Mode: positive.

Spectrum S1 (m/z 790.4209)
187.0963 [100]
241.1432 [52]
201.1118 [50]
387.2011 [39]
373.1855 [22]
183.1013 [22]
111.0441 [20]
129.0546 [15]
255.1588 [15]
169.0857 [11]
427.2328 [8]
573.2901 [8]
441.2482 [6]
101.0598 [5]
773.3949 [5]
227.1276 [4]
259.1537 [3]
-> C38H64NO16+; most likely C38H60O16 as [M+NH4]+. No structure assigned. Confidence 0.95. tR 11.1 min.
Fragment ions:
101.0598 C5H9O2+
111.0441 C6H7O2+
129.0546 C6H9O3+
169.0857 C9H13O3+
183.1013 C10H15O3+
187.0963 C9H15O4+
201.1118 C10H17O4+
227.1276 C12H19O4+
241.1432 C13H21O4+
255.1588 C14H23O4+
373.1855 C18H29O8+
387.2011 C19H31O8+
427.2328 C22H35O8+
441.2482 C23H37O8+
573.2901 C28H45O12+
773.3949 C38H61O16+ loss of NH3

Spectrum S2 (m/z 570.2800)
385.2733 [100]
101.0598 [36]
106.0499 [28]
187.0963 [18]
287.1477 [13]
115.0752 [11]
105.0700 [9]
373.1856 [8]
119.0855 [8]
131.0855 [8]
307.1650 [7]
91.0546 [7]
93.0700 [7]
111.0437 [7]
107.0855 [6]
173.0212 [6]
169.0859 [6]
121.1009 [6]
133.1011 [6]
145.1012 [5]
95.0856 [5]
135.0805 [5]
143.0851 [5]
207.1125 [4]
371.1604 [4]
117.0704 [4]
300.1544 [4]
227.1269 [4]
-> Tentative: LPS 22:6 (C28H44NO9P, [M+H]+). The chain is known only by its carbons and double bonds. tR 11.9 min.
Fragment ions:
91.0546 C7H7+
93.0700 C7H9+
95.0856 C7H11+
105.0700 C8H9+
106.0499 C3H8NO3+
107.0855 C8H11+
117.0704 C9H9+
119.0855 C9H11+
121.1009 C9H13+
131.0855 C10H11+
133.1011 C10H13+
135.0805 C9H11O+
143.0851 C11H11+
145.1012 C11H13+
173.0212 C3H10O6P+

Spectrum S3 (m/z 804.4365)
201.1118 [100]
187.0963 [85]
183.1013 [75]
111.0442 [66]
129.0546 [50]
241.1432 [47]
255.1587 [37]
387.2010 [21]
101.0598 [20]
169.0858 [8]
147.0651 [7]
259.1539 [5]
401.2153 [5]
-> C39H66NO16+; most likely C39H62O16 as [M+NH4]+. No structure assigned. Confidence 0.96. tR 12.1 min.
Fragment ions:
101.0598 C5H9O2+
111.0442 C6H7O2+
129.0546 C6H9O3+
147.0651 C6H11O4+
169.0858 C9H13O3+
183.1013 C10H15O3+
187.0963 C9H15O4+
201.1118 C10H17O4+
241.1432 C13H21O4+
255.1587 C14H23O4+
259.1539 C13H23O5+
387.2010 C19H31O8+
401.2153 C20H33O8+

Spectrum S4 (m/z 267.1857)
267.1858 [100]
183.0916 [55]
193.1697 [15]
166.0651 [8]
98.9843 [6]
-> Composition C18H23N2+; not identified further. Confidence 1.00. tR 12.3 min.
Possible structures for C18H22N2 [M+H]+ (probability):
CC(C)CC(C)N=C1C=CC(=Nc2ccccc2)C=C1, p=30%
CCC(C)C(C)N=C1C=CC(=Nc2ccccc2)C=C1, p=4%
none of these, p=66%
Fragment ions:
166.0651 C12H8N+ loss of C6H15N
183.0916 C12H11N2+ loss of C6H12
267.1858 C18H23N2+ precursor

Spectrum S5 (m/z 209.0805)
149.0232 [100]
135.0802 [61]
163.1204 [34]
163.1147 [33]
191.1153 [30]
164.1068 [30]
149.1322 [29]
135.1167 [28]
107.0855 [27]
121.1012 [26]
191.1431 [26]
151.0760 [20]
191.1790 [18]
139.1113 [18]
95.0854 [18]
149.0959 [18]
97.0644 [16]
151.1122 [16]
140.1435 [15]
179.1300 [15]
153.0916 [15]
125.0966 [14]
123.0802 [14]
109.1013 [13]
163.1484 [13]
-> Composition C11H13O4+; not identified further. Confidence 0.94. tR 13.2 min.
Fragment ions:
95.0854 C7H11+ loss of C4H2O4
97.0644 C6H9O+ loss of C5H4O3
107.0855 C8H11+ loss of C3H2O4
109.1013 C8H13+ loss of C3O4
121.1012 C9H13+ loss of C2O4
123.0802 C8H11O+ loss of C3H2O3
125.0966 C8H13O+ loss of C3O3
135.0802 C9H11O+ loss of C2H2O3
149.0232 C8H5O3+ loss of C3H8O
151.0760 C9H11O2+ loss of C2H2O2
153.0916 C9H13O2+ loss of C2O2

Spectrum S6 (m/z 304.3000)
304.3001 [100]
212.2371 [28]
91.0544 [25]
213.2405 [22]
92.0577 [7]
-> [M]+ of C21H38N: Benzododecinium, CCCCCCCCCCCC[N+](C)(C)Cc1ccccc1, or an isomer much like it. Class: Benzene and substituted derivatives. Confidence 0.96. tR 13.5 min.
Possible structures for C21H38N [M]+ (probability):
Benzododecinium, CCCCCCCCCCCC[N+](C)(C)Cc1ccccc1, p=96%
none of these, p=4%
Fragment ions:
91.0544 C7H7+
212.2371 C14H30N+ loss of C7H8
304.3001 C21H38N+ precursor

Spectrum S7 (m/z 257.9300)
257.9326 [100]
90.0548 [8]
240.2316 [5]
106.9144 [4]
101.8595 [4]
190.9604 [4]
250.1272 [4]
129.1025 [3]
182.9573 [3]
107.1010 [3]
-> Unassigned. tR 14.3 min.

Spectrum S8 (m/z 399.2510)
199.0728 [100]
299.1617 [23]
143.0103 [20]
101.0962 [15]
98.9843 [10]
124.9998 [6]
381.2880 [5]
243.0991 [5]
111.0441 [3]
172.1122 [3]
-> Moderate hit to Tri(butoxyethyl)phosphate, CCCCOCCOP(=O)(OCCOCCCC)OCCOCCCC; C18H39O7P as [M+H]+. The formula is firmer than the structure. (Organic acids and derivatives > Organic phosphoric acids and derivatives). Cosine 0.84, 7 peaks. tR 14.4 min.
Fragment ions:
98.9843 H4O4P+
101.0962 C6H13O+
124.9998 C2H6O4P+
143.0103 C2H8O5P+
199.0728 C6H16O5P+
243.0991 C8H20O6P+ loss of C10H20O
299.1617 C12H28O6P+ loss of C6H12O

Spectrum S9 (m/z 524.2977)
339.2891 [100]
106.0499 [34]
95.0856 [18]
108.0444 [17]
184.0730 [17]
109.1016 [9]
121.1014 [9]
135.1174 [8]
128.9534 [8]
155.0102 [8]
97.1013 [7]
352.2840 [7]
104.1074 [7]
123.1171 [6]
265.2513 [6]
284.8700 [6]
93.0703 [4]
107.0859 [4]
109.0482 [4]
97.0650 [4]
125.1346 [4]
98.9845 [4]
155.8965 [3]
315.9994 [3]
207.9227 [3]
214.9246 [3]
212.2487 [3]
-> [M+H]+ of LPS 18:1, C24H46NO9P. Confidence 0.92. tR 15.2 min.
Fragment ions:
93.0703 C7H9+
95.0856 C7H11+
97.1013 C7H13+
104.1074 C5H14NO+
106.0499 C3H8NO3+
107.0859 C8H11+
108.0444 C6H6NO+
109.1016 C8H13+
121.1014 C9H13+
123.1171 C9H15+
135.1174 C10H15+
155.0102 C3H8O5P+
184.0730 C5H15NO4P+
265.2513 C18H33O+
339.2891 C21H39O3+ loss of C3H8NO6P
352.2840 C21H38NO3+ loss of C3H9O6P

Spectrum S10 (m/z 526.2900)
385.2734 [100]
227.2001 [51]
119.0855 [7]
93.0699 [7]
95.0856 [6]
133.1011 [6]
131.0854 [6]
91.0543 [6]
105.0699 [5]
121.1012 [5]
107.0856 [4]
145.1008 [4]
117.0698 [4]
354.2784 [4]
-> LPE 22:6, C27H44NO7P, [M+H]+; lysophosphatidylethanolamine by its class-specific fragments. tR 15.4 min.
Fragment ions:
91.0543 C7H7+
93.0699 C7H9+
95.0856 C7H11+
105.0699 C8H9+
107.0856 C8H11+
119.0855 C9H11+
121.1012 C9H13+
131.0854 C10H11+
133.1011 C10H13+
145.1008 C11H13+
227.2001 C14H27O2+
385.2734 C25H37O3+ loss of C2H8NO4P

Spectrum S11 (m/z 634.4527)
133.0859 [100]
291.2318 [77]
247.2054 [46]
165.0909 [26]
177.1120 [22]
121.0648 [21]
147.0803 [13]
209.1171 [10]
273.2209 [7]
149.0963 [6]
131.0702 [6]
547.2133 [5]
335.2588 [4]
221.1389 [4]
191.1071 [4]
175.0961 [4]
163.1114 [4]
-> [M+NH4]+ of C33H60O10: Nonoxynol-9, CCCCCCCCCc1ccc(OCCOCCOCCOCCOCCOCCOCCOCCOCCO)cc1, or an isomer much like it. Class: Phenol ethers. Confidence 0.97. tR 15.5 min.
Possible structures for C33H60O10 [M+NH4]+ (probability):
Nonoxynol-9, CCCCCCCCCc1ccc(OCCOCCOCCOCCOCCOCCOCCOCCOCCO)cc1, p=26%
CCC(C)CCC(CC)c1ccc(OCCOCCOCCOCCOCCOCCOCCOCCOCCO)cc1, p=7%
CCC(C)CC(C)(CC)c1ccc(OCCOCCOCCOCCOCCOCCOCCOCCOCCO)cc1, p=6%
CCCCCCC(C)(C)c1ccc(OCCOCCOCCOCCOCCOCCOCCOCCOCCO)cc1, p=5%
none of these, p=56%
Fragment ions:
121.0648 C8H9O+
131.0702 C6H11O3+
133.0859 C6H13O3+
147.0803 C10H11O+
149.0963 C10H13O+
165.0909 C10H13O2+
177.1120 C8H17O4+
209.1171 C12H17O3+
247.2054 C17H27O+
273.2209 C19H29O+
291.2318 C19H31O2+
335.2588 C21H35O3+

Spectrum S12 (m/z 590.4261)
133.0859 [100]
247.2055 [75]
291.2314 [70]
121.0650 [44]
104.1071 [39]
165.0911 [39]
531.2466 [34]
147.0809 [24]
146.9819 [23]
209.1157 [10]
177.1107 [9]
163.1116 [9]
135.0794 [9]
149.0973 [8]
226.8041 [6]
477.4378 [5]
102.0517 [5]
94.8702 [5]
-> Composition C31H60NO9+; not identified further. Class: Phenol ethers. Confidence 0.98. tR 15.8 min.
Fragment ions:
121.0650 C8H9O+
135.0794 C9H11O+
147.0809 C10H11O+
163.1116 C11H15O+
165.0911 C10H13O2+
247.2055 C17H27O+
291.2314 C19H31O2+

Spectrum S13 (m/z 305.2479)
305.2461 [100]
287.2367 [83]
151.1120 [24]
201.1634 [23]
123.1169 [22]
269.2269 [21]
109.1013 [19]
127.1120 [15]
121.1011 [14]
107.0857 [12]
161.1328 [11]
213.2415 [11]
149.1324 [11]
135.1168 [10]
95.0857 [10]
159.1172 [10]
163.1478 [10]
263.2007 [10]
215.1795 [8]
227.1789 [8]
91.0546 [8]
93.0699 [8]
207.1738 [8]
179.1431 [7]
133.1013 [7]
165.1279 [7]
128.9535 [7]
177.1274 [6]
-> C20H33O2+; most likely C20H32O2 as [M+H]+. No structure assigned. Confidence 0.84. tR 16.2 min.
Fragment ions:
91.0546 C7H7+
93.0699 C7H9+
95.0857 C7H11+
107.0857 C8H11+ loss of C12H22O2
109.1013 C8H13+ loss of C12H20O2
121.1011 C9H13+ loss of C11H20O2
123.1169 C9H15+ loss of C11H18O2
127.1120 C8H15O+ loss of C12H18O
133.1013 C10H13+ loss of C10H20O2
135.1168 C10H15+ loss of C10H18O2
149.1324 C11H17+ loss of C9H16O2
151.1120 C10H15O+ loss of C10H18O
159.1172 C12H15+ loss of C8H18O2
161.1328 C12H17+ loss of C8H16O2
163.1478 C12H19+ loss of C8H14O2
165.1279 C11H17O+ loss of C9H16O
177.1274 C12H17O+ loss of C8H16O
179.1431 C12H19O+ loss of C8H14O
201.1634 C15H21+ loss of C5H12O2
207.1738 C14H23O+ loss of C6H10O
215.1795 C16H23+ loss of C4H10O2
227.1789 C17H23+ loss of C3H10O2
263.2007 C17H27O2+ loss of C3H6
269.2269 C20H29+ loss of 2 H2O
287.2367 C20H31O+ loss of H2O
305.2461 C20H33O2+ precursor

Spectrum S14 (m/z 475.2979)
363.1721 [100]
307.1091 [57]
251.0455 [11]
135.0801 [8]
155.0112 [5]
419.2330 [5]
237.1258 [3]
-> C28H44O4P+; most likely C28H43O4P as [M+H]+. No structure assigned. Confidence 0.97. tR 16.3 min.
Possible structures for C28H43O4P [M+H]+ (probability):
bis(2,4-ditert-butylphenyl) hydrogen phosphate, CC(C)(C)c1ccc(OP(=O)(O)Oc2ccc(C(C)(C)C)cc2C(C)(C)C)c(C(C)(C)C)c1, p=35%
none of these, p=65%
Fragment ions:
135.0801 C9H11O+
251.0455 C12H12O4P+
307.1091 C16H20O4P+ loss of C12H24
363.1721 C20H28O4P+ loss of C8H16
419.2330 C24H36O4P+ loss of C4H8

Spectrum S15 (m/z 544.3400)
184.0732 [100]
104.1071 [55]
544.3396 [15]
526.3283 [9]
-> [M+H]+ of LPC 20:4, C28H50NO7P (rule-based lipid annotation). tR 16.4 min.
Fragment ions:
104.1071 C5H14NO+
184.0732 C5H15NO4P+
526.3283 C28H49NO6P+ loss of H2O
544.3396 C28H51NO7P+ precursor

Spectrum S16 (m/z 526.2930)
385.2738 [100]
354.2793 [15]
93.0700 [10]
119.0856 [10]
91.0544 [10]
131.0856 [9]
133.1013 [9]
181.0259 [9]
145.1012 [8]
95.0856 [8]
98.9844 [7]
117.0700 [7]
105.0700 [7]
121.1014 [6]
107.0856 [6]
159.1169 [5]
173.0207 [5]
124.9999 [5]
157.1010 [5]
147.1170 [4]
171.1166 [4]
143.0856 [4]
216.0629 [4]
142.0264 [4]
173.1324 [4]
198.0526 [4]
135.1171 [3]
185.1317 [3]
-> Fragments are those of a lysophosphatidylethanolamine. Mass fits LPE 22:6, C27H44NO7P, as [M+H]+. tR 16.4 min.
Fragment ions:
91.0544 C7H7+
93.0700 C7H9+
95.0856 C7H11+
98.9844 H4O4P+
105.0700 C8H9+
107.0856 C8H11+
117.0700 C9H9+
119.0856 C9H11+
121.1014 C9H13+
131.0856 C10H11+
133.1013 C10H13+
143.0856 C11H11+
145.1012 C11H13+
147.1170 C11H15+
157.1010 C12H13+
159.1169 C12H15+
171.1166 C13H15+
173.0207 C3H10O6P+
181.0259 C5H10O5P+
354.2793 C24H36NO+ loss of C3H9O6P
385.2738 C25H37O3+ loss of C2H8NO4P

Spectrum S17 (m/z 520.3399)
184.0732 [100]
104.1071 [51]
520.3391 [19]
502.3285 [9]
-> [M+H]+ of LPC 18:2, C26H50NO7P (rule-based lipid annotation). Double-bond position and branching are not determined. tR 16.5 min.
Fragment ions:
104.1071 C5H14NO+
184.0732 C5H15NO4P+
502.3285 C26H49NO6P+ loss of H2O
520.3391 C26H51NO7P+ precursor

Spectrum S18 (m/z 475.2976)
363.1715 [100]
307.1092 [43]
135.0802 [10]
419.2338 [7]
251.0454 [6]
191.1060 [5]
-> C28H44O4P+; most likely C28H43O4P as [M+H]+. No structure assigned. Class: Organic phosphoric acids and derivatives. Confidence 0.97. tR 17.4 min.
Possible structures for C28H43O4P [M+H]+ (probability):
bis(2,4-ditert-butylphenyl) hydrogen phosphate, CC(C)(C)c1ccc(OP(=O)(O)Oc2ccc(C(C)(C)C)cc2C(C)(C)C)c(C(C)(C)C)c1, p=35%
none of these, p=65%
Fragment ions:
135.0802 C9H11O+
251.0454 C12H12O4P+
307.1092 C16H20O4P+ loss of C12H24
363.1715 C20H28O4P+ loss of C8H16
419.2338 C24H36O4P+ loss of C4H8

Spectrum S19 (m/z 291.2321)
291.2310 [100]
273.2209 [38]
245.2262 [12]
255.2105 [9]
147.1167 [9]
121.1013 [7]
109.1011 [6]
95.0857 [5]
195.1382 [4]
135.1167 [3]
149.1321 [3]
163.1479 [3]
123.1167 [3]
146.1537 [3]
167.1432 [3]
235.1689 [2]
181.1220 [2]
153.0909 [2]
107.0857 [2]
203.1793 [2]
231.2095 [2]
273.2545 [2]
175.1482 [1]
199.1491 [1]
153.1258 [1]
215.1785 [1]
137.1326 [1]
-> C19H31O2+; most likely C19H30O2 as [M+H]+. No structure assigned. Confidence 0.98. tR 18.3 min.
Fragment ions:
95.0857 C7H11+ loss of C12H20O2
107.0857 C8H11+ loss of C11H20O2
109.1011 C8H13+ loss of C11H18O2
121.1013 C9H13+ loss of C10H18O2
123.1167 C9H15+ loss of C10H16O2
135.1167 C10H15+ loss of C9H16O2
147.1167 C11H15+ loss of C8H16O2
149.1321 C11H17+ loss of C8H14O2
153.0909 C9H13O2+ loss of C10H18
163.1479 C12H19+ loss of C7H12O2
167.1432 C11H19O+ loss of C8H12O
181.1220 C11H17O2+ loss of C8H14
195.1382 C12H19O2+ loss of C7H12
203.1793 C15H23+ loss of C4H8O2
231.2095 C17H27+ loss of C2H4O2
235.1689 C15H23O2+ loss of C4H8
245.2262 C18H29+ loss of CH2O2
255.2105 C19H27+ loss of 2 H2O
273.2209 C19H29O+ loss of H2O
291.2310 C19H31O2+ precursor

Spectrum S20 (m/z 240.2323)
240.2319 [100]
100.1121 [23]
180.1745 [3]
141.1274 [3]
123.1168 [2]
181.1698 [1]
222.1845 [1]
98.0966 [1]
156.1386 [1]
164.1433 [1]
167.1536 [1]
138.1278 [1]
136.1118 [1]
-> C15H30NO+; most likely C15H29NO as [M+H]+. No structure assigned. Confidence 0.92. tR 18.7 min.
Fragment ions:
98.0966 C6H12N+ loss of C9H18O
100.1121 C6H14N+ loss of C9H16O
123.1168 C9H15+ loss of C6H15NO
141.1274 C9H17O+ loss of C6H13N
180.1745 C12H22N+ loss of C3H8O
240.2319 C15H30NO+ precursor

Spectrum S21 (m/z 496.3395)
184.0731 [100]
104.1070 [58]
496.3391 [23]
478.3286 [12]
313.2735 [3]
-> Lipid: LPC 16:0 (C24H50NO7P, [M+H]+). Branching and the place of the chain on the backbone are not determined. tR 18.9 min.
Fragment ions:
104.1070 C5H14NO+
184.0731 C5H15NO4P+
478.3286 C24H49NO6P+ loss of H2O
496.3391 C24H51NO7P+ precursor

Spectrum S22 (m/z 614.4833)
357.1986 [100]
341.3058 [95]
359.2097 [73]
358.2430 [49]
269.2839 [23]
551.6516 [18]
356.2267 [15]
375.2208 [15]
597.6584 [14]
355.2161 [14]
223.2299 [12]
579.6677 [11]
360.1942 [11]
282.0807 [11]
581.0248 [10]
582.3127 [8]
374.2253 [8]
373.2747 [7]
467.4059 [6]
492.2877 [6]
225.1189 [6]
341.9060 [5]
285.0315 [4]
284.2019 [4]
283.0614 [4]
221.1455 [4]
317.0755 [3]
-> Unassigned. tR 19.5 min.

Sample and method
Organism or sample type: Mus musculus; MERS coronavirus
Mass spectrometer: LTQ Orbitrap Velos
Preparation in this study: MPLEx chloroform/methanol extraction of lung homogenate; lipid (organic) phase analysed by LC-MS/MS on an LTQ Orbitrap Velos, positive mode, HSS T3 column.
Sample metadata: treatment: icMERS-CoV MA1 infection, 5x10^4 pfu; dose: 5x10^4 pfu; time: day 7; method: lipidomics LC-MS/MS positive mode, LTQ Orbitrap Velos, HSS T3; strain: C57BL/6J-hDPP4; material: lung
Project: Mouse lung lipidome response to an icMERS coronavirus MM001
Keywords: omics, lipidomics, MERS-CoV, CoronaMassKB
